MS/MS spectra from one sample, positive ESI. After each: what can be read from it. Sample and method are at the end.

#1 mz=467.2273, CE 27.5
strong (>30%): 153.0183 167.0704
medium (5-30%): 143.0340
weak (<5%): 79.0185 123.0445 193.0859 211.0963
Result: The ion is C24H35O9+. (p = 0.98).
Fragment ions: m/z 79.0185 C5H3O+; m/z 123.0445 C7H7O2+; m/z 143.0340 C6H7O4+; m/z 153.0183 C7H5O4+; m/z 167.0704 C9H11O3+; m/z 193.0859 C11H13O3+; m/z 211.0963 C11H15O4+

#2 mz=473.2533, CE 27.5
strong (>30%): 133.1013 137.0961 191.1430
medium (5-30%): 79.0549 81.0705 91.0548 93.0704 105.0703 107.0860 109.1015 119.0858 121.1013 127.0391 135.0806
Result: The ion is C27H37O7+. (p = 0.96).
Fragment ions: m/z 79.0549 C6H7+; m/z 81.0705 C6H9+; m/z 91.0548 C7H7+; m/z 93.0704 C7H9+; m/z 105.0703 C8H9+; m/z 107.0860 C8H11+; m/z 109.1015 C8H13+; m/z 119.0858 C9H11+; m/z 121.1013 C9H13+; m/z 127.0391 C6H7O3+; m/z 133.1013 C10H13+; m/z 135.0806 C9H11O+; m/z 137.0961 C9H13O+; m/z 191.1430 C13H19O+

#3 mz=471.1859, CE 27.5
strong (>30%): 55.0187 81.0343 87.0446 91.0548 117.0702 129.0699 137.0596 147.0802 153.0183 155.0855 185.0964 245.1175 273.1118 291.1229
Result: The ion is C22H31O11+. (p = 0.91).
Fragment ions: m/z 55.0187 C3H3O+; m/z 81.0343 C5H5O+; m/z 87.0446 C4H7O2+; m/z 91.0548 C7H7+; m/z 117.0702 C9H9+; m/z 129.0699 C10H9+; m/z 137.0596 C8H9O2+; m/z 147.0802 C10H11O+; m/z 153.0183 C7H5O4+; m/z 155.0855 C12H11+; m/z 185.0964 C13H13O+; m/z 245.1175 C15H17O3+; m/z 273.1118 C16H17O4+; m/z 291.1229 C16H19O5+

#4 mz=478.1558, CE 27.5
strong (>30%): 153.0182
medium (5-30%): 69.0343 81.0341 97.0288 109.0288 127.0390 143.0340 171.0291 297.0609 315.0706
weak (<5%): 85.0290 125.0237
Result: C19H28NO13+; most likely C19H24O13 as [M+NH4]+. No structure assigned. (p = 0.96).
Possible structures for C19H24O13 [M+NH4]+ (probability): O=C(OCC1OC(OC2C=CC(O)C(O)C2O)C(O)C(O)C1O)c1cc(O)c(O)c(O)c1 (in silico): 5%; CC(OC1OC(COC(=O)c2cc(O)c(O)c(O)c2)C(O)C(O)C1O)C1(O)CCOC1=O: 3%; O=C(OCC1OC(OC2C(O)C=CC(O)C2O)C(O)C(O)C1O)c1cc(O)c(O)c(O)c1 (in silico): 3%; something else: 89%
Fragment ions: m/z 69.0343 C4H5O+; m/z 81.0341 C5H5O+; m/z 85.0290 C4H5O2+; m/z 97.0288 C5H5O2+; m/z 109.0288 C6H5O2+; m/z 125.0237 C6H5O3+; m/z 127.0390 C6H7O3+; m/z 143.0340 C6H7O4+; m/z 153.0182 C7H5O4+; m/z 171.0291 C7H7O5+; m/z 297.0609 C13H13O8+; m/z 315.0706 C13H15O9+

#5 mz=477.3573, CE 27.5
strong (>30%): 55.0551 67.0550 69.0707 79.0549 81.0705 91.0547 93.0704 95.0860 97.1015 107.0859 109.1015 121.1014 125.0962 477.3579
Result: The ion is C29H49O5+. (p = 0.99).
Fragment ions: m/z 55.0551 C4H7+; m/z 67.0550 C5H7+; m/z 69.0707 C5H9+; m/z 79.0549 C6H7+; m/z 81.0705 C6H9+; m/z 91.0547 C7H7+; m/z 93.0704 C7H9+; m/z 95.0860 C7H11+; m/z 97.1015 C7H13+; m/z 107.0859 C8H11+; m/z 109.1015 C8H13+; m/z 121.1014 C9H13+; m/z 125.0962 C8H13O+; m/z 477.3579 C29H49O5+ (precursor)

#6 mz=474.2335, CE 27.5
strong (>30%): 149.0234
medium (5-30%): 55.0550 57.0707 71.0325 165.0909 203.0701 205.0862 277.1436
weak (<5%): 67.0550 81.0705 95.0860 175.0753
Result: C22H36NO10+; most likely C22H32O10 as [M+NH4]+. No structure assigned. (p = 0.95).
Fragment ions: m/z 55.0550 C4H7+; m/z 57.0707 C4H9+; m/z 67.0550 C5H7+; m/z 81.0705 C6H9+; m/z 95.0860 C7H11+; m/z 149.0234 C8H5O3+; m/z 165.0909 C10H13O2+; m/z 175.0753 C11H11O2+; m/z 203.0701 C12H11O3+; m/z 205.0862 C12H13O3+; m/z 277.1436 C16H21O4+

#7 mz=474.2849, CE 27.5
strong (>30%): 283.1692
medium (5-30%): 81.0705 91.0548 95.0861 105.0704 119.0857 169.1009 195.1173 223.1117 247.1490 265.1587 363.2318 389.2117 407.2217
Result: C27H40NO6+; most likely C27H36O6 as [M+NH4]+. No structure assigned. (p = 0.97).
Possible structures for C27H36O6 [M+NH4]+ (probability): CC(C1CC=C(CO)C(=O)O1)C1CCC2C3C4OC4C4(O)CC=CC(=O)C4(C)C3CCC12C: 7%; Lucidenolactone, CC1(C2CC(=O)C3(C)C4=C(C(=O)CC23C)C2(C)CCC(=O)C(C)(C)C2CC4O)CCC(=O)O1: 4%; Cladobotric acid E, CCC(C)C1OC1(C)C1(O)C(C)=CC2CC(C(=O)OC)=CCC2C1C=CC=CC=CC(=O)O: 3%; something else: 86%
Fragment ions: m/z 81.0705 C6H9+; m/z 91.0548 C7H7+; m/z 95.0861 C7H11+; m/z 105.0704 C8H9+; m/z 119.0857 C9H11+; m/z 169.1009 C13H13+; m/z 195.1173 C15H15+; m/z 223.1117 C16H15O+; m/z 247.1490 C19H19+; m/z 265.1587 C19H21O+; m/z 283.1692 C19H23O2+; m/z 363.2318 C25H31O2+; m/z 389.2117 C26H29O3+; m/z 407.2217 C26H31O4+

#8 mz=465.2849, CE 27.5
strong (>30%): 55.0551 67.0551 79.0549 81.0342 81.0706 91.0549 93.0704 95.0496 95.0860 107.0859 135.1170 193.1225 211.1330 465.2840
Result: The ion is C26H41O7+. (p = 0.96).
Fragment ions: m/z 55.0551 C4H7+; m/z 67.0551 C5H7+; m/z 79.0549 C6H7+; m/z 81.0342 C5H5O+; m/z 81.0706 C6H9+; m/z 91.0549 C7H7+; m/z 93.0704 C7H9+; m/z 95.0496 C6H7O+; m/z 95.0860 C7H11+; m/z 107.0859 C8H11+; m/z 135.1170 C10H15+; m/z 193.1225 C12H17O2+; m/z 211.1330 C12H19O3+; m/z 465.2840 C26H41O7+ (precursor)

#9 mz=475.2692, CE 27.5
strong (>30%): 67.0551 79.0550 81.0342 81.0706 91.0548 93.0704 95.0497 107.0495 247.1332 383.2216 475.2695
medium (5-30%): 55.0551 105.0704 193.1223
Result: The ion is C27H39O7+. (p = 0.98).
Fragment ions: m/z 55.0551 C4H7+; m/z 67.0551 C5H7+; m/z 79.0550 C6H7+; m/z 81.0342 C5H5O+; m/z 81.0706 C6H9+; m/z 91.0548 C7H7+; m/z 93.0704 C7H9+; m/z 95.0497 C6H7O+; m/z 105.0704 C8H9+; m/z 107.0495 C7H7O+; m/z 193.1223 C12H17O2+; m/z 247.1332 C15H19O3+; m/z 383.2216 C24H31O4+; m/z 475.2695 C27H39O7+ (precursor)

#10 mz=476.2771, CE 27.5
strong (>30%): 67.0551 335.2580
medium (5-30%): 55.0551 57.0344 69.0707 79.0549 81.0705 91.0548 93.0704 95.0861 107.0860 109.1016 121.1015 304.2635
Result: [M+H]+ of LPE 18:3, C23H42NO7P (rule-based lipid annotation).
Fragment ions: m/z 55.0551 C4H7+; m/z 57.0344 C3H5O+; m/z 67.0551 C5H7+; m/z 69.0707 C5H9+; m/z 79.0549 C6H7+; m/z 81.0705 C6H9+; m/z 91.0548 C7H7+; m/z 93.0704 C7H9+; m/z 95.0861 C7H11+; m/z 107.0860 C8H11+; m/z 109.1016 C8H13+; m/z 121.1015 C9H13+; m/z 304.2635 C20H34NO+; m/z 335.2580 C21H35O3+

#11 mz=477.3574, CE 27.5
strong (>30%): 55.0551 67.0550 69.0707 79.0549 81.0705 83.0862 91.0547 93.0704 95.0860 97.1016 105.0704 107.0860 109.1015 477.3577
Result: The ion is C29H49O5+. (p = 0.99).
Fragment ions: m/z 55.0551 C4H7+; m/z 67.0550 C5H7+; m/z 69.0707 C5H9+; m/z 79.0549 C6H7+; m/z 81.0705 C6H9+; m/z 83.0862 C6H11+; m/z 91.0547 C7H7+; m/z 93.0704 C7H9+; m/z 95.0860 C7H11+; m/z 97.1016 C7H13+; m/z 105.0704 C8H9+; m/z 107.0860 C8H11+; m/z 109.1015 C8H13+; m/z 477.3577 C29H49O5+ (precursor)

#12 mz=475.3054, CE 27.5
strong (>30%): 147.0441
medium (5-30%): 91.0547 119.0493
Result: The ion is C28H43O6+. Class: Cinnamic acids and derivatives. (p = 1.00).
Fragment ions: m/z 91.0547 C7H7+; m/z 119.0493 C8H7O+; m/z 147.0441 C9H7O2+

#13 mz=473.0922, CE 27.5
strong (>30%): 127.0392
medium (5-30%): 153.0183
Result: Level 4: C19H20O14 | [M+H]+.
Fragment ions: m/z 127.0392 C6H7O3+; m/z 153.0183 C7H5O4+

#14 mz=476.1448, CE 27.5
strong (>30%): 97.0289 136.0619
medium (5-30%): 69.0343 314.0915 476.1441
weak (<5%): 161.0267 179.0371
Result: C17H26N5O9S+; most likely C17H25N5O9S as [M+H]+. No structure assigned. (p = 0.94).
Possible structures for C17H25N5O9S [M+H]+ (probability): C[S+]([O-])CC1OC(n2cnc3c(N)ncnc32)C(OC2OC(CO)C(O)C(O)C2O)C1O (in silico): 11%; something else: 89%
Fragment ions: m/z 69.0343 C4H5O+; m/z 97.0289 C5H5O2+; m/z 136.0619 C5H6N5+; m/z 161.0267 C6H9O3S+; m/z 179.0371 C6H11O4S+; m/z 314.0915 C11H16N5O4S+; m/z 476.1441 C17H26N5O9S+ (precursor)

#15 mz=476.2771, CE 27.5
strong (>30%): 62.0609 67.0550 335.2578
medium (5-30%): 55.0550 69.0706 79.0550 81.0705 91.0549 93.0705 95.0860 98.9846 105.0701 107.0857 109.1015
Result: lysophosphatidylethanolamine; LPE 18:3; C23H42NO7P; [M+H]+.
Fragment ions: m/z 55.0550 C4H7+; m/z 62.0609 C2H8NO+; m/z 67.0550 C5H7+; m/z 69.0706 C5H9+; m/z 79.0550 C6H7+; m/z 81.0705 C6H9+; m/z 91.0549 C7H7+; m/z 93.0705 C7H9+; m/z 95.0860 C7H11+; m/z 98.9846 H4O4P+; m/z 105.0701 C8H9+; m/z 107.0857 C8H11+; m/z 109.1015 C8H13+; m/z 335.2578 C21H35O3+

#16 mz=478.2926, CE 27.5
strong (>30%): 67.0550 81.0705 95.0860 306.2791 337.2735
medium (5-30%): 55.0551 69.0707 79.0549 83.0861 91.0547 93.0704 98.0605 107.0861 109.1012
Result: LPE 18:2, C23H44NO7P, [M+H]+; lysophosphatidylethanolamine by its class-specific fragments.
Fragment ions: m/z 55.0551 C4H7+; m/z 67.0550 C5H7+; m/z 69.0707 C5H9+; m/z 79.0549 C6H7+; m/z 81.0705 C6H9+; m/z 83.0861 C6H11+; m/z 91.0547 C7H7+; m/z 93.0704 C7H9+; m/z 95.0860 C7H11+; m/z 98.0605 C5H8NO+; m/z 107.0861 C8H11+; m/z 109.1012 C8H13+; m/z 306.2791 C20H36NO+; m/z 337.2735 C21H37O3+

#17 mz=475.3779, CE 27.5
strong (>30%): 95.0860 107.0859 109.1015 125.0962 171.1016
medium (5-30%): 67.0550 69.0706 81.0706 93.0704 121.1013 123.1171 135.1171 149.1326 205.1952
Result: The ion is C30H51O4+. (p = 0.99).
Fragment ions: m/z 67.0550 C5H7+; m/z 69.0706 C5H9+; m/z 81.0706 C6H9+; m/z 93.0704 C7H9+; m/z 95.0860 C7H11+; m/z 107.0859 C8H11+; m/z 109.1015 C8H13+; m/z 121.1013 C9H13+; m/z 123.1171 C9H15+; m/z 125.0962 C8H13O+; m/z 135.1171 C10H15+; m/z 149.1326 C11H17+; m/z 171.1016 C9H15O3+; m/z 205.1952 C15H25+

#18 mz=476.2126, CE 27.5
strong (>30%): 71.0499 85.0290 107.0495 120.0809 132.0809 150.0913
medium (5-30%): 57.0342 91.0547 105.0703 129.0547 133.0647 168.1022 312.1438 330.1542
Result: C21H34NO11+; most likely C21H33NO11 as [M+H]+. No structure assigned. Class: Organooxygen compounds. (p = 0.93).
Fragment ions: m/z 57.0342 C3H5O+; m/z 71.0499 C4H7O+; m/z 85.0290 C4H5O2+; m/z 91.0547 C7H7+; m/z 105.0703 C8H9+; m/z 107.0495 C7H7O+; m/z 120.0809 C8H10N+; m/z 129.0547 C6H9O3+; m/z 132.0809 C9H10N+; m/z 133.0647 C9H9O+; m/z 150.0913 C9H12NO+; m/z 168.1022 C9H14NO2+; m/z 312.1438 C15H22NO6+; m/z 330.1542 C15H24NO7+

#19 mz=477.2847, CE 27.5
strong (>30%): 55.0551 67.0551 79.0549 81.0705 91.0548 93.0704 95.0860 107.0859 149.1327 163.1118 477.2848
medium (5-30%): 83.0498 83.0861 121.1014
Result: The ion is C27H41O7+. (p = 0.96).
Fragment ions: m/z 55.0551 C4H7+; m/z 67.0551 C5H7+; m/z 79.0549 C6H7+; m/z 81.0705 C6H9+; m/z 83.0498 C5H7O+; m/z 83.0861 C6H11+; m/z 91.0548 C7H7+; m/z 93.0704 C7H9+; m/z 95.0860 C7H11+; m/z 107.0859 C8H11+; m/z 121.1014 C9H13+; m/z 149.1327 C11H17+; m/z 163.1118 C11H15O+; m/z 477.2848 C27H41O7+ (precursor)

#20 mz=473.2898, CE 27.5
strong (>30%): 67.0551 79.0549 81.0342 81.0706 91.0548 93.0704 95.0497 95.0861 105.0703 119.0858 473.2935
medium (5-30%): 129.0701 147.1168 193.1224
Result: The ion is C28H41O6+. (p = 0.98).
Fragment ions: m/z 67.0551 C5H7+; m/z 79.0549 C6H7+; m/z 81.0342 C5H5O+; m/z 81.0706 C6H9+; m/z 91.0548 C7H7+; m/z 93.0704 C7H9+; m/z 95.0497 C6H7O+; m/z 95.0861 C7H11+; m/z 105.0703 C8H9+; m/z 119.0858 C9H11+; m/z 129.0701 C10H9+; m/z 147.1168 C11H15+; m/z 193.1224 C12H17O2+; m/z 473.2935 C28H41O6+ (precursor)

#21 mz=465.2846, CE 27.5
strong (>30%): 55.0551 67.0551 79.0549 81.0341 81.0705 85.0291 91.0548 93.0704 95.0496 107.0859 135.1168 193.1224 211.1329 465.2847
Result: The ion is C26H41O7+. (p = 0.96).
Fragment ions: m/z 55.0551 C4H7+; m/z 67.0551 C5H7+; m/z 79.0549 C6H7+; m/z 81.0341 C5H5O+; m/z 81.0705 C6H9+; m/z 85.0291 C4H5O2+; m/z 91.0548 C7H7+; m/z 93.0704 C7H9+; m/z 95.0496 C6H7O+; m/z 107.0859 C8H11+; m/z 135.1168 C10H15+; m/z 193.1224 C12H17O2+; m/z 211.1329 C12H19O3+; m/z 465.2847 C26H41O7+ (precursor)

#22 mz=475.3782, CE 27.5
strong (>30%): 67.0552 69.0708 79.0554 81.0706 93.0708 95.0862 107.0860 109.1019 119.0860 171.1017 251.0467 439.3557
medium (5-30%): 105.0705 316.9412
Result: The ion is C30H51O4+. (p = 0.98).
Possible structures for C30H50O4 [M+H]+ (probability): Soyasapogenol A, CC1(C)CC2C3=CCC4C5(C)CCC(O)C(C)(CO)C5CCC4(C)C3(C)CCC2(C)C(O)C1O: 16%; something else: 84%
Fragment ions: m/z 67.0552 C5H7+; m/z 69.0708 C5H9+; m/z 81.0706 C6H9+; m/z 93.0708 C7H9+; m/z 95.0862 C7H11+; m/z 105.0705 C8H9+; m/z 107.0860 C8H11+; m/z 109.1019 C8H13+; m/z 119.0860 C9H11+; m/z 171.1017 C9H15O3+

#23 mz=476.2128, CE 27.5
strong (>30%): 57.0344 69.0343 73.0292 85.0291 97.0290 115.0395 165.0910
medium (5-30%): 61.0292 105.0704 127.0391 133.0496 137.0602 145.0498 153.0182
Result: C21H34NO11+; most likely C21H30O11 as [M+NH4]+. No structure assigned. Class: Organooxygen compounds. (p = 0.95).
Possible structures for C21H30O11 [M+NH4]+ (probability): Gein, C=CCc1ccc(OC2OC(COC3OCC(O)C(O)C3O)C(O)C(O)C2O)c(OC)c1: 44%; something else: 56%
Fragment ions: m/z 57.0344 C3H5O+; m/z 61.0292 C2H5O2+; m/z 69.0343 C4H5O+; m/z 73.0292 C3H5O2+; m/z 85.0291 C4H5O2+; m/z 97.0290 C5H5O2+; m/z 105.0704 C8H9+; m/z 115.0395 C5H7O3+; m/z 127.0391 C6H7O3+; m/z 133.0496 C5H9O4+; m/z 137.0602 C8H9O2+; m/z 145.0498 C6H9O4+; m/z 153.0182 C7H5O4+; m/z 165.0910 C10H13O2+

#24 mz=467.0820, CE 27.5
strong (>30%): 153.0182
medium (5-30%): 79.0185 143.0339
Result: The ion is C20H19O13+. Class: Benzene and substituted derivatives. (p = 1.00).
Fragment ions: m/z 79.0185 C5H3O+; m/z 143.0339 C6H7O4+; m/z 153.0182 C7H5O4+

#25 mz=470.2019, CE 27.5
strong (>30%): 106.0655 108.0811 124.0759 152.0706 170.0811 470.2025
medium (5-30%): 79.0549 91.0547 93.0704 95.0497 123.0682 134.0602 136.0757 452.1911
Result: The ion is C22H32NO10+. (p = 0.97).
Fragment ions: m/z 79.0549 C6H7+; m/z 91.0547 C7H7+; m/z 93.0704 C7H9+; m/z 95.0497 C6H7O+; m/z 106.0655 C7H8N+; m/z 108.0811 C7H10N+; m/z 124.0759 C7H10NO+; m/z 134.0602 C8H8NO+; m/z 136.0757 C8H10NO+; m/z 152.0706 C8H10NO2+; m/z 170.0811 C8H12NO3+; m/z 452.1911 C22H30NO9+; m/z 470.2025 C22H32NO10+ (precursor)

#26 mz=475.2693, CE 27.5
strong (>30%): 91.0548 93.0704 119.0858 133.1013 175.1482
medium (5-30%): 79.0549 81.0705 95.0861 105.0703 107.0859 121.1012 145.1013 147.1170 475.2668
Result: The ion is C27H39O7+. (p = 0.93).
Fragment ions: m/z 79.0549 C6H7+; m/z 81.0705 C6H9+; m/z 91.0548 C7H7+; m/z 93.0704 C7H9+; m/z 95.0861 C7H11+; m/z 105.0703 C8H9+; m/z 107.0859 C8H11+; m/z 119.0858 C9H11+; m/z 121.1012 C9H13+; m/z 133.1013 C10H13+; m/z 145.1013 C11H13+; m/z 147.1170 C11H15+; m/z 175.1482 C13H19+; m/z 475.2668 C27H39O7+ (precursor)

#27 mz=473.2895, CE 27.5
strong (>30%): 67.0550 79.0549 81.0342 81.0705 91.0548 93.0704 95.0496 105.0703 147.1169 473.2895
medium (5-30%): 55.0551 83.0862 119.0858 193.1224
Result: The ion is C28H41O6+. (p = 0.98).
Fragment ions: m/z 55.0551 C4H7+; m/z 67.0550 C5H7+; m/z 79.0549 C6H7+; m/z 81.0342 C5H5O+; m/z 81.0705 C6H9+; m/z 83.0862 C6H11+; m/z 91.0548 C7H7+; m/z 93.0704 C7H9+; m/z 95.0496 C6H7O+; m/z 105.0703 C8H9+; m/z 119.0858 C9H11+; m/z 147.1169 C11H15+; m/z 193.1224 C12H17O2+; m/z 473.2895 C28H41O6+ (precursor)

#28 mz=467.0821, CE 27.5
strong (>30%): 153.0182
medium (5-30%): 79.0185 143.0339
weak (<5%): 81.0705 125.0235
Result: The ion is C20H19O13+. Class: Benzene and substituted derivatives. (p = 1.00).
Fragment ions: m/z 79.0185 C5H3O+; m/z 81.0705 C6H9+; m/z 125.0235 C6H5O3+; m/z 143.0339 C6H7O4+; m/z 153.0182 C7H5O4+

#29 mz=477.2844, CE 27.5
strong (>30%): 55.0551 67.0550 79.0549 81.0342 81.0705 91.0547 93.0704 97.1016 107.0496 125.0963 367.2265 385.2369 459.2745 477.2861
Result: The ion is C27H41O7+. (p = 0.95).
Fragment ions: m/z 55.0551 C4H7+; m/z 67.0550 C5H7+; m/z 79.0549 C6H7+; m/z 81.0342 C5H5O+; m/z 81.0705 C6H9+; m/z 91.0547 C7H7+; m/z 93.0704 C7H9+; m/z 97.1016 C7H13+; m/z 107.0496 C7H7O+; m/z 125.0963 C8H13O+; m/z 367.2265 C24H31O3+; m/z 385.2369 C24H33O4+; m/z 459.2745 C27H39O6+; m/z 477.2861 C27H41O7+ (precursor)

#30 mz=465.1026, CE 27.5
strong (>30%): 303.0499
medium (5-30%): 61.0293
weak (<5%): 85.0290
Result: [M+H]+, C21H20O12, O=c1c(OC2OC(CO)C(O)C(O)C2O)c(-c2ccc(O)c(O)c2)oc2cc(O)cc(O)c12, Hyperoside [level 2] Isomers are not excluded. Belongs to Phenylpropanoids and polyketides > Flavonoids.
Fragment ions: m/z 61.0293 C2H5O2+; m/z 85.0290 C4H5O2+; m/z 303.0499 C15H11O7+

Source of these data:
Study organism: Triadica sebifera
Instrument: Q Exactive
Title: Reference metabolome of Triadica sebifera, several tissues, redundant spectra removed
